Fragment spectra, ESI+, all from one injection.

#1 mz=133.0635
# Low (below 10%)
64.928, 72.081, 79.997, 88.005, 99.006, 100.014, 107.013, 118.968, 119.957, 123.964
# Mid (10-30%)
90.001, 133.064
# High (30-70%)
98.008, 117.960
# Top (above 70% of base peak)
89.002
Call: No annotation. RT = 440 s

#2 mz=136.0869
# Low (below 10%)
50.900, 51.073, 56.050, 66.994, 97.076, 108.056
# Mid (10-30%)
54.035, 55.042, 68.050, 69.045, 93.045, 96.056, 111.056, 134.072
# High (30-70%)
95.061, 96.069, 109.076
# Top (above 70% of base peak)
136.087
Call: Tentative composition C7H10N3+. Estimated probability 0.81. RT = 452 s

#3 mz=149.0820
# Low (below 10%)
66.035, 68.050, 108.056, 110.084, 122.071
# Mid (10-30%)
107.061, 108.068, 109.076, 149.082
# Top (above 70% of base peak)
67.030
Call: Ion formula C7H9N4+; adduct and structure open. Estimated probability 1.00. RT = 456 s

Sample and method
MS platform: Q Exactive
Study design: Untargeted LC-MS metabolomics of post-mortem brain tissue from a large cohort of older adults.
Run type: blank
Title: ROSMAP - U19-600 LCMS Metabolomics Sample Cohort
Tags: brain
